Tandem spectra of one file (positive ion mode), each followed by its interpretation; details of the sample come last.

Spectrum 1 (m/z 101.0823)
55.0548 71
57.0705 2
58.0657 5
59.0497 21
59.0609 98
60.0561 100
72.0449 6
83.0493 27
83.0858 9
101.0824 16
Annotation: Composition C3H9N4+; not identified further. Likely class: Organonitrogen compounds. Confidence 0.99. Retention 0.2 min.
Peak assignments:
- 101.0824 C3H9N4+ (precursor)
- 59.0609 C2H7N2+

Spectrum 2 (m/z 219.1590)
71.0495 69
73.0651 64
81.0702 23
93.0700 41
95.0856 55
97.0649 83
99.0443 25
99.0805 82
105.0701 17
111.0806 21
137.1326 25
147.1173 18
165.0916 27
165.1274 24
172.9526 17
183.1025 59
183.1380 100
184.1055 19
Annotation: Ion C11H23O4+, likely [M+H]+ of C11H22O4; structure open. Confidence 0.95. Retention 1.9 min.
Peak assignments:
- 183.1380 C11H19O2+
- 165.1274 C11H17O+
- 147.1173 C11H15+
- 137.1326 C10H17+
- 111.0806 C7H11O+
- 105.0701 C8H9+
- 99.0805 C6H11O+
- 99.0443 C5H7O2+
- 97.0649 C6H9O+
- 95.0856 C7H11+
- 93.0700 C7H9+
- 81.0702 C6H9+
- 73.0651 C4H9O+
- 71.0495 C4H7O+

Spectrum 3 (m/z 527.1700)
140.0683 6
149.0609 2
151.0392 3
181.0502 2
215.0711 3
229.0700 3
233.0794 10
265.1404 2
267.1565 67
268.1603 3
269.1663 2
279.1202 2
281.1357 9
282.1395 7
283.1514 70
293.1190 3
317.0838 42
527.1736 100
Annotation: Ion C22H32NaO13+, likely [M+Na]+ of C22H32O13; structure open. Confidence 0.96. Retention 2.2 min.
Peak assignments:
- 527.1736 C22H32NaO13+ (precursor)
- 317.0838 C11H18NaO9+
- 283.1514 C13H24NaO5+
- 281.1357 C13H22NaO5+
- 267.1565 C13H24NaO4+
- 233.0794 C11H14NaO4+
- 229.0700 C10H13O6+
- 151.0392 C8H7O3+

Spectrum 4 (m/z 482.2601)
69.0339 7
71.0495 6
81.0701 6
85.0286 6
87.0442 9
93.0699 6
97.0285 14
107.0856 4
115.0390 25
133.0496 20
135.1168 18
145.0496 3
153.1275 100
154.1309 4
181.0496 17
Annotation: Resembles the [M+NH4]+ spectrum of a known compound (CC(O)C=CC1C(C)CC(OC2OC(COC3OCC(O)(CO)C3O)C(O)C(O)C2O)CC1(C)C, m/z 524.3065); the precursor differs by -C3H6. Likely C21H36O11, observed as [M+NH4]+. The link is tentative. Retention 2.5 min.
Peak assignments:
- 153.1275 C10H17O+
- 145.0496 C6H9O4+
- 135.1168 C10H15+
- 133.0496 C5H9O4+
- 115.0390 C5H7O3+
- 107.0856 C8H11+
- 97.0285 C5H5O2+
- 93.0699 C7H9+
- 87.0442 C4H7O2+
- 85.0286 C4H5O2+
- 81.0701 C6H9+
- 69.0339 C4H5O+

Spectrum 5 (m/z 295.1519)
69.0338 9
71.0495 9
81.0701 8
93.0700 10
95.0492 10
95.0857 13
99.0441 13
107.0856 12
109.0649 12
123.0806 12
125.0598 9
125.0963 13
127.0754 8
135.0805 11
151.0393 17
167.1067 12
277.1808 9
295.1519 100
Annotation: Composition C14H24NaO5+; not identified further. Another ion of the same compound would help confirm this. Confidence 0.95. Retention 2.6 min.
Peak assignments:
- 295.1519 C14H24NaO5+ (precursor)
- 167.1067 C10H15O2+
- 151.0393 C8H7O3+
- 127.0754 C7H11O2+
- 125.0598 C7H9O2+
- 109.0649 C7H9O+
- 107.0856 C8H11+
- 99.0441 C5H7O2+
- 95.0857 C7H11+
- 95.0492 C6H7O+
- 93.0700 C7H9+
- 81.0701 C6H9+
- 71.0495 C4H7O+
- 69.0338 C4H5O+

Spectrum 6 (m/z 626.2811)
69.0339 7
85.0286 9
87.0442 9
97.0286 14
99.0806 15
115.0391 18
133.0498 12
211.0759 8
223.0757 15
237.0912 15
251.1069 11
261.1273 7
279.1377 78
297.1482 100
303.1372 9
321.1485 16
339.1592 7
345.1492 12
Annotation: Ion C30H44NO13+, likely [M+NH4]+ of C30H40O13; structure open. Likely class: Lignan glycosides. Confidence 0.99. Retention 2.8 min.
Peak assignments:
- 339.1592 C21H23O4+
- 321.1485 C21H21O3+
- 303.1372 C21H19O2+
- 297.1482 C19H21O3+
- 279.1377 C19H19O2+
- 261.1273 C19H17O+
- 251.1069 C17H15O2+
- 237.0912 C16H13O2+
- 223.0757 C15H11O2+
- 211.0759 C14H11O2+
- 133.0498 C5H9O4+
- 115.0391 C5H7O3+
- 99.0806 C6H11O+
- 97.0286 C5H5O2+
- 87.0442 C4H7O2+
- 85.0286 C4H5O2+
- 69.0339 C4H5O+

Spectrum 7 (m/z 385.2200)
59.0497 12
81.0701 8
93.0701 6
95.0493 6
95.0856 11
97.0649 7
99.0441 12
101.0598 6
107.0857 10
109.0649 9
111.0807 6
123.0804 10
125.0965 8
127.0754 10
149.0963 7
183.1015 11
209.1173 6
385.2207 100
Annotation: Composition C20H33O7+; not identified further. Another ion of the same compound would help confirm this. Confidence 0.92. Retention 3.3 min.
Peak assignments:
- 385.2207 C20H33O7+ (precursor)
- 209.1173 C12H17O3+
- 183.1015 C10H15O3+
- 149.0963 C10H13O+
- 127.0754 C7H11O2+
- 111.0807 C7H11O+
- 109.0649 C7H9O+
- 107.0857 C8H11+
- 101.0598 C5H9O2+
- 99.0441 C5H7O2+
- 97.0649 C6H9O+
- 95.0856 C7H11+
- 95.0493 C6H7O+
- 93.0701 C7H9+
- 81.0701 C6H9+
- 59.0497 C3H7O+

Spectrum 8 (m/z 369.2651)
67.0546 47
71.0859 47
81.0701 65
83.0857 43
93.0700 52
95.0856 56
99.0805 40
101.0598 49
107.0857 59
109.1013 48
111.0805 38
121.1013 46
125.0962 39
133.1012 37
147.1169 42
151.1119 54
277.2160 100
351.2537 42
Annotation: Best ion formula, uncertain: C21H37O5+. Confidence 0.80. Retention 3.6 min.
Peak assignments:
- 351.2537 C21H35O4+
- 277.2160 C18H29O2+
- 151.1119 C10H15O+
- 147.1169 C11H15+
- 111.0805 C7H11O+
- 109.1013 C8H13+
- 107.0857 C8H11+
- 101.0598 C5H9O2+
- 99.0805 C6H11O+
- 95.0856 C7H11+
- 93.0700 C7H9+
- 83.0857 C6H11+
- 81.0701 C6H9+
- 71.0859 C5H11+
- 67.0546 C5H7+

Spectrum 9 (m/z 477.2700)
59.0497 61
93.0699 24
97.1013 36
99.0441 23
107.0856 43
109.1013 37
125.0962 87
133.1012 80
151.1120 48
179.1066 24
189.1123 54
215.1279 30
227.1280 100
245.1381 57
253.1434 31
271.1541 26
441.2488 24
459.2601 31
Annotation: Best ion formula, uncertain: C23H41O10+. Another ion of the same compound would help confirm this. Confidence 0.69. Retention 3.8 min.
Peak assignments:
- 459.2601 C23H39O9+
- 441.2488 C23H37O8+
- 271.1541 C14H23O5+
- 253.1434 C14H21O4+
- 245.1381 C12H21O5+
- 227.1280 C12H19O4+
- 215.1279 C11H19O4+
- 189.1123 C9H17O4+
- 179.1066 C11H15O2+
- 151.1120 C10H15O+
- 109.1013 C8H13+
- 107.0856 C8H11+
- 99.0441 C5H7O2+
- 97.1013 C7H13+
- 93.0699 C7H9+
- 59.0497 C3H7O+

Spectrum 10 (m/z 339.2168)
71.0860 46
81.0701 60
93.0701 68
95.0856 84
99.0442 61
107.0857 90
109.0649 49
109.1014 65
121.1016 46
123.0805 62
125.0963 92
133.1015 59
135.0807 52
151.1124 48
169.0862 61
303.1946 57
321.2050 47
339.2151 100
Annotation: Composition C19H31O5+; not identified further. Confidence 1.00. Retention 4.1 min.
Peak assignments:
- 339.2151 C19H31O5+ (precursor)
- 321.2050 C19H29O4+
- 303.1946 C19H27O3+
- 169.0862 C9H13O3+
- 151.1124 C10H15O+
- 109.1014 C8H13+
- 109.0649 C7H9O+
- 107.0857 C8H11+
- 99.0442 C5H7O2+
- 95.0856 C7H11+
- 93.0701 C7H9+
- 81.0701 C6H9+
- 71.0860 C5H11+

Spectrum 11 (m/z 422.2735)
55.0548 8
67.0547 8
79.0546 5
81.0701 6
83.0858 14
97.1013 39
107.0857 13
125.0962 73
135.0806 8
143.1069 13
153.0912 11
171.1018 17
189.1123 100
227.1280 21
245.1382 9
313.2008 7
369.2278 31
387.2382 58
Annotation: Ion C20H40NO8+, likely [M+NH4]+ of C20H36O8; structure open. Confidence 0.99. Retention 4.1 min.
Peak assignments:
- 387.2382 C20H35O7+
- 369.2278 C20H33O6+
- 313.2008 C17H29O5+
- 245.1382 C12H21O5+
- 227.1280 C12H19O4+
- 189.1123 C9H17O4+
- 171.1018 C9H15O3+
- 153.0912 C9H13O2+
- 143.1069 C8H15O2+
- 107.0857 C8H11+
- 97.1013 C7H13+
- 83.0858 C6H11+
- 81.0701 C6H9+
- 79.0546 C6H7+
- 67.0547 C5H7+
- 55.0548 C4H7+

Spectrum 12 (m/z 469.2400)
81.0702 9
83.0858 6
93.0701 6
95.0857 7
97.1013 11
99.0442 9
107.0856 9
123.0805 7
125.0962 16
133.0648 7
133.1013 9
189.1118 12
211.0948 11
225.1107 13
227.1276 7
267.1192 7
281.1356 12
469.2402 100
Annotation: Ion C22H38NaO9+, likely [M+Na]+ of C22H38O9; structure open. Confidence 0.91. Retention 4.2 min.
Peak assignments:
- 469.2402 C22H38NaO9+ (precursor)
- 281.1356 C13H22NaO5+
- 267.1192 C12H20NaO5+
- 227.1276 C12H19O4+
- 225.1107 C10H18NaO4+
- 211.0948 C9H16NaO4+
- 189.1118 C9H17O4+
- 133.0648 C9H9O+
- 107.0856 C8H11+
- 99.0442 C5H7O2+
- 97.1013 C7H13+
- 95.0857 C7H11+
- 93.0701 C7H9+
- 83.0858 C6H11+
- 81.0702 C6H9+

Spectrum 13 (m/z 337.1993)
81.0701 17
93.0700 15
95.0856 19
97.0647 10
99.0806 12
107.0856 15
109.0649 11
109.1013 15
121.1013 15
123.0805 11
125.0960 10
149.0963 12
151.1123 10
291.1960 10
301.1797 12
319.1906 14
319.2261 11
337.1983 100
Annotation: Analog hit: FA 18:2;O3 | [M+H-2H2O]+ | delta +43.9898 | +CO2. That gives C19H29O5+. The formula is firmer than the structure. Retention 4.3 min.
Peak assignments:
- 337.1983 C19H29O5+ (precursor)
- 319.1906 C19H27O4+
- 301.1797 C19H25O3+
- 291.1960 C18H27O3+
- 151.1123 C10H15O+
- 149.0963 C10H13O+
- 109.1013 C8H13+
- 109.0649 C7H9O+
- 107.0856 C8H11+
- 97.0647 C6H9O+
- 95.0856 C7H11+
- 93.0700 C7H9+
- 81.0701 C6H9+

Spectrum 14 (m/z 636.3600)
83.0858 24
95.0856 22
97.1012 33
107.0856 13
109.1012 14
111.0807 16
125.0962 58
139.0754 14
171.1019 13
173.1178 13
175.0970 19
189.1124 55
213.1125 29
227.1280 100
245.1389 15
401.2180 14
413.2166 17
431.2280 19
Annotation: Ion C30H54NO13+, likely [M+NH4]+ of C30H50O13; structure open. Confidence 0.97. Retention 4.5 min.
Peak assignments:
- 431.2280 C21H35O9+
- 413.2166 C21H33O8+
- 401.2180 C20H33O8+
- 245.1389 C12H21O5+
- 227.1280 C12H19O4+
- 213.1125 C11H17O4+
- 189.1124 C9H17O4+
- 175.0970 C8H15O4+
- 173.1178 C9H17O3+
- 171.1019 C9H15O3+
- 139.0754 C8H11O2+
- 111.0807 C7H11O+
- 109.1012 C8H13+
- 107.0856 C8H11+
- 97.1012 C7H13+
- 95.0856 C7H11+
- 83.0858 C6H11+

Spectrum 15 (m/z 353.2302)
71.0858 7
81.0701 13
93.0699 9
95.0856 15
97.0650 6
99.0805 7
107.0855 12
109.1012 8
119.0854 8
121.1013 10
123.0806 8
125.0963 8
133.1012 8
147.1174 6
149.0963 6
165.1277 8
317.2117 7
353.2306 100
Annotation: Composition C20H33O5+; not identified further. Another ion of the same compound would help confirm this. Confidence 0.97. Retention 4.5 min.
Peak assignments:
- 353.2306 C20H33O5+ (precursor)
- 317.2117 C20H29O3+
- 165.1277 C11H17O+
- 149.0963 C10H13O+
- 147.1174 C11H15+
- 119.0854 C9H11+
- 109.1012 C8H13+
- 107.0855 C8H11+
- 99.0805 C6H11O+
- 97.0650 C6H9O+
- 95.0856 C7H11+
- 93.0699 C7H9+
- 81.0701 C6H9+
- 71.0858 C5H11+

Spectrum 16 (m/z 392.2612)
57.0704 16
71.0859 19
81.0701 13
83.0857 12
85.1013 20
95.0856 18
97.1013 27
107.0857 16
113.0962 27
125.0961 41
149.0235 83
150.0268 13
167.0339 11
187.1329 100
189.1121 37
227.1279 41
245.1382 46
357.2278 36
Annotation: Composition C17H39NNaO7+; not identified further. Another ion of the same compound would help confirm this. Confidence 0.91. Retention 4.8 min.
Peak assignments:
- 189.1121 C9H17O4+
- 187.1329 C10H19O3+
- 113.0962 C7H13O+
- 107.0857 C8H11+
- 97.1013 C7H13+
- 95.0856 C7H11+
- 85.1013 C6H13+
- 83.0857 C6H11+
- 81.0701 C6H9+
- 71.0859 C5H11+
- 57.0704 C4H9+

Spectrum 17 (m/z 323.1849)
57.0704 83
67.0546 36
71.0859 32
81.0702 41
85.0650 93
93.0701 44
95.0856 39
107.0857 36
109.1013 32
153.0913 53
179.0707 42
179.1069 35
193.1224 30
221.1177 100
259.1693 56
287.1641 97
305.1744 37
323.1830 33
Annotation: Composition C18H27O5+; not identified further. Another ion of the same compound would help confirm this. Confidence 0.96. Retention 4.9 min.
Peak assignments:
- 323.1830 C18H27O5+ (precursor)
- 305.1744 C18H25O4+
- 287.1641 C18H23O3+
- 259.1693 C17H23O2+
- 221.1177 C13H17O3+
- 193.1224 C12H17O2+
- 179.1069 C11H15O2+
- 179.0707 C10H11O3+
- 153.0913 C9H13O2+
- 109.1013 C8H13+
- 107.0857 C8H11+
- 95.0856 C7H11+
- 93.0701 C7H9+
- 85.0650 C5H9O+
- 81.0702 C6H9+
- 71.0859 C5H11+
- 67.0546 C5H7+
- 57.0704 C4H9+

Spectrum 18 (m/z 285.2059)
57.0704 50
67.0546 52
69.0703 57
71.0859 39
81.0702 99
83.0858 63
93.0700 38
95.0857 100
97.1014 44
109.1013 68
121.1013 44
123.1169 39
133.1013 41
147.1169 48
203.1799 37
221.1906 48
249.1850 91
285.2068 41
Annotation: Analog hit: Neodihydroprotolichesterinic acid | CC1C(=O)OC(CCCCCCCCCC(C)(C)C)C1C(=O)O | [M+H]+ | delta -42.0470 | -C3H6. Likely C16H28O4, observed as [M+H]+. The scaffold is a hypothesis. Retention 4.9 min.
Peak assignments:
- 285.2068 C16H29O4+ (precursor)
- 249.1850 C16H25O2+
- 221.1906 C15H25O+
- 203.1799 C15H23+
- 147.1169 C11H15+
- 123.1169 C9H15+
- 109.1013 C8H13+
- 97.1014 C7H13+
- 95.0857 C7H11+
- 93.0700 C7H9+
- 83.0858 C6H11+
- 81.0702 C6H9+
- 71.0859 C5H11+
- 69.0703 C5H9+
- 67.0546 C5H7+
- 57.0704 C4H9+

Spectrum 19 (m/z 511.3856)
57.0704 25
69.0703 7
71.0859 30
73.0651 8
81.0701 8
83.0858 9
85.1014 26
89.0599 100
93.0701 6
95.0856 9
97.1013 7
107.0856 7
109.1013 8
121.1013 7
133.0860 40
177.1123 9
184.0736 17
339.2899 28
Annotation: Ion C26H55O9+, likely [M+H]+ of C26H54O9; structure open. Likely class: Organooxygen compounds. Confidence 0.91. Retention 5.2 min.
Peak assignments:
- 184.0736 C9H12O4+•
- 177.1123 C8H17O4+
- 109.1013 C8H13+
- 107.0856 C8H11+
- 97.1013 C7H13+
- 95.0856 C7H11+
- 93.0701 C7H9+
- 89.0599 C4H9O2+
- 85.1014 C6H13+
- 83.0858 C6H11+
- 81.0701 C6H9+
- 73.0651 C4H9O+
- 71.0859 C5H11+
- 69.0703 C5H9+
- 57.0704 C4H9+
Structure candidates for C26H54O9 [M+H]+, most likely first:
- CCCCCCCCCCOCCOCCOCCOCCOCCOCCOCCOCCO, p=43%
- not listed, p=57%

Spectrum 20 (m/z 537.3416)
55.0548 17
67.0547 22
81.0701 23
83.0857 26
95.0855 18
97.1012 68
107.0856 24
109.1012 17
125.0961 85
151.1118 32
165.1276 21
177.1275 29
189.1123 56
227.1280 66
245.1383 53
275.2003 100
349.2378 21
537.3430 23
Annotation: Formula only (level 4): ion C30H49O8+; adduct uncertain. Retention 5.2 min.
Peak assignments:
- 537.3430 C30H49O8+ (precursor)
- 349.2378 C21H33O4+
- 275.2003 C18H27O2+
- 245.1383 C12H21O5+
- 227.1280 C12H19O4+
- 189.1123 C9H17O4+
- 177.1275 C12H17O+
- 165.1276 C11H17O+
- 151.1118 C10H15O+
- 109.1012 C8H13+
- 107.0856 C8H11+
- 97.1012 C7H13+
- 95.0855 C7H11+
- 83.0857 C6H11+
- 81.0701 C6H9+
- 67.0547 C5H7+
- 55.0548 C4H7+

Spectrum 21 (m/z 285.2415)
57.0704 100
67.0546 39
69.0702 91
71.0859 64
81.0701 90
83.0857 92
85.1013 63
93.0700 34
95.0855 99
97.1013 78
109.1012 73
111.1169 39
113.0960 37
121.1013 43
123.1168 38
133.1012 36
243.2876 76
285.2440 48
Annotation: Composition C17H33O3+; not identified further. Confidence 1.00. Retention 5.4 min.
Peak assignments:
- 285.2440 C17H33O3+ (precursor)
- 123.1168 C9H15+
- 113.0960 C7H13O+
- 111.1169 C8H15+
- 109.1012 C8H13+
- 97.1013 C7H13+
- 95.0855 C7H11+
- 93.0700 C7H9+
- 85.1013 C6H13+
- 83.0857 C6H11+
- 81.0701 C6H9+
- 71.0859 C5H11+
- 69.0702 C5H9+
- 67.0546 C5H7+
- 57.0704 C4H9+

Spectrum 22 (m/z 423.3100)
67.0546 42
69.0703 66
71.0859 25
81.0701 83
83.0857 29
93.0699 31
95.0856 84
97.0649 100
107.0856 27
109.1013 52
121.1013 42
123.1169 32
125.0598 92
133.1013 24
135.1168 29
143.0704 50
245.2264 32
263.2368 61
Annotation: Composition C25H43O5+; not identified further. Confidence 0.99. Retention 5.4 min.
Peak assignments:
- 263.2368 C18H31O+
- 245.2264 C18H29+
- 143.0704 C7H11O3+
- 135.1168 C10H15+
- 125.0598 C7H9O2+
- 123.1169 C9H15+
- 109.1013 C8H13+
- 107.0856 C8H11+
- 97.0649 C6H9O+
- 95.0856 C7H11+
- 93.0699 C7H9+
- 83.0857 C6H11+
- 81.0701 C6H9+
- 71.0859 C5H11+
- 69.0703 C5H9+
- 67.0546 C5H7+

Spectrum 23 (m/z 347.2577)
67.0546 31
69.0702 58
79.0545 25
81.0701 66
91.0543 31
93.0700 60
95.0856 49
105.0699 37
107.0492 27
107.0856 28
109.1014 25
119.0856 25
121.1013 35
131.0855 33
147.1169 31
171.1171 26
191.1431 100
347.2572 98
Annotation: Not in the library, but it fragments like FA 20:4 offset by +42.0106 = +C2H2O. Likely C22H34O3, observed as [M+H]+. The formula is firmer than the structure. Retention 5.5 min.
Peak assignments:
- 347.2572 C22H35O3+ (precursor)
- 191.1431 C13H19O+
- 171.1171 C13H15+
- 147.1169 C11H15+
- 131.0855 C10H11+
- 119.0856 C9H11+
- 109.1014 C8H13+
- 107.0856 C8H11+
- 105.0699 C8H9+
- 95.0856 C7H11+
- 93.0700 C7H9+
- 91.0543 C7H7+
- 81.0701 C6H9+
- 79.0545 C6H7+
- 69.0702 C5H9+
- 67.0546 C5H7+

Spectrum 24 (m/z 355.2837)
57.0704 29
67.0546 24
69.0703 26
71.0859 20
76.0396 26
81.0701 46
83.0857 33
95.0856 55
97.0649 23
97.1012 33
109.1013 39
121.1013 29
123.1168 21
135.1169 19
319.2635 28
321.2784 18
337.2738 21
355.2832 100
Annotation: Composition C21H39O4+; not identified further. Confidence 1.00. Retention 5.5 min.
Peak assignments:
- 355.2832 C21H39O4+ (precursor)
- 337.2738 C21H37O3+
- 319.2635 C21H35O2+
- 135.1169 C10H15+
- 123.1168 C9H15+
- 109.1013 C8H13+
- 97.1012 C7H13+
- 97.0649 C6H9O+
- 95.0856 C7H11+
- 83.0857 C6H11+
- 81.0701 C6H9+
- 71.0859 C5H11+
- 69.0703 C5H9+
- 67.0546 C5H7+
- 57.0704 C4H9+

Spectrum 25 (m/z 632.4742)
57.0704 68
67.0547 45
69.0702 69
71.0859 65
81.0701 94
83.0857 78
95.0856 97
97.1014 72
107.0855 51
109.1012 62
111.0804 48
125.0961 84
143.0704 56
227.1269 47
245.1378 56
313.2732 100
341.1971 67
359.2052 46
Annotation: Composition C34H66NO9+; not identified further. Confidence 0.99. Retention 5.9 min.
Peak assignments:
- 359.2052 C18H31O7+
- 341.1971 C18H29O6+
- 313.2732 C19H37O3+
- 245.1378 C12H21O5+
- 227.1269 C12H19O4+
- 143.0704 C7H11O3+
- 111.0804 C7H11O+
- 109.1012 C8H13+
- 107.0855 C8H11+
- 97.1014 C7H13+
- 95.0856 C7H11+
- 83.0857 C6H11+
- 81.0701 C6H9+
- 71.0859 C5H11+
- 69.0702 C5H9+
- 67.0547 C5H7+
- 57.0704 C4H9+

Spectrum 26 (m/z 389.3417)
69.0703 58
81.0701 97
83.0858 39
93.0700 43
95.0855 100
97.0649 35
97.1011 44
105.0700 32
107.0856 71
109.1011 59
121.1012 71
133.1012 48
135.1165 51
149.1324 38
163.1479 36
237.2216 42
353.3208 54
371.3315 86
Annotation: Composition C26H45O2+; not identified further. Confidence 0.99. Retention 5.9 min.
Peak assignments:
- 371.3315 C26H43O+
- 353.3208 C26H41+
- 237.2216 C16H29O+
- 163.1479 C12H19+
- 149.1324 C11H17+
- 135.1165 C10H15+
- 109.1011 C8H13+
- 107.0856 C8H11+
- 105.0700 C8H9+
- 97.1011 C7H13+
- 97.0649 C6H9O+
- 95.0855 C7H11+
- 93.0700 C7H9+
- 83.0858 C6H11+
- 81.0701 C6H9+
- 69.0703 C5H9+

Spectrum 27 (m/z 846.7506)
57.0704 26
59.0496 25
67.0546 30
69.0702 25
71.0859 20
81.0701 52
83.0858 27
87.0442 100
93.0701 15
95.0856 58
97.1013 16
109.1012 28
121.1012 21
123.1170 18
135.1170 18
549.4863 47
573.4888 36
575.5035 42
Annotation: triacylglycerol; TG 50:3; C53H96O6; [M+NH4]+. Retention 6.3 min.
Peak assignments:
- 575.5035 C37H67O4+
- 573.4888 C37H65O4+
- 549.4863 C35H65O4+
- 135.1170 C10H15+
- 123.1170 C9H15+
- 109.1012 C8H13+
- 97.1013 C7H13+
- 95.0856 C7H11+
- 93.0701 C7H9+
- 87.0442 C4H7O2+
- 83.0858 C6H11+
- 81.0701 C6H9+
- 71.0859 C5H11+
- 69.0702 C5H9+
- 67.0546 C5H7+
- 59.0496 C3H7O+
- 57.0704 C4H9+

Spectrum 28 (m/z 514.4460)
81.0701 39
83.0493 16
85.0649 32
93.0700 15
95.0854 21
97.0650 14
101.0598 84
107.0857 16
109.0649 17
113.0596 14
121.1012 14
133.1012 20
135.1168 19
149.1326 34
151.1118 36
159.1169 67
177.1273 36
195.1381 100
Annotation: Ion C30H60NO5+; neutral C30H56O5, RDBE 3; structure open. Retention 6.4 min.
Peak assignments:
- 195.1381 C12H19O2+
- 177.1273 C12H17O+
- 159.1169 C12H15+
- 151.1118 C10H15O+
- 149.1326 C11H17+
- 135.1168 C10H15+
- 113.0596 C6H9O2+
- 109.0649 C7H9O+
- 107.0857 C8H11+
- 101.0598 C5H9O2+
- 97.0650 C6H9O+
- 95.0854 C7H11+
- 93.0700 C7H9+
- 85.0649 C5H9O+
- 83.0493 C5H7O+
- 81.0701 C6H9+

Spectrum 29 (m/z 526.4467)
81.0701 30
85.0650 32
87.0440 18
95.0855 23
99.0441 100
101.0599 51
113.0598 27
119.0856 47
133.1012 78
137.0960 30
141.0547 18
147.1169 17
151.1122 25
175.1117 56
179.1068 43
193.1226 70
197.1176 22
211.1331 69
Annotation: The ion is best explained as C31H60NO5+. Retention 6.5 min.
Peak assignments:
- 211.1331 C12H19O3+
- 197.1176 C11H17O3+
- 193.1226 C12H17O2+
- 179.1068 C11H15O2+
- 175.1117 C12H15O+
- 151.1122 C10H15O+
- 147.1169 C11H15+
- 141.0547 C7H9O3+
- 137.0960 C9H13O+
- 119.0856 C9H11+
- 113.0598 C6H9O2+
- 101.0599 C5H9O2+
- 99.0441 C5H7O2+
- 95.0855 C7H11+
- 87.0440 C4H7O2+
- 85.0650 C5H9O+
- 81.0701 C6H9+

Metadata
Organism: Homo sapiens
Acquired on: Q Exactive
Clinical group: healthy
Method: C18 positive ESI, Q Exactive
Extract: ethanol-water (9:1)
Material: vagina
Dataset: Amerindians UrbanizationGradient
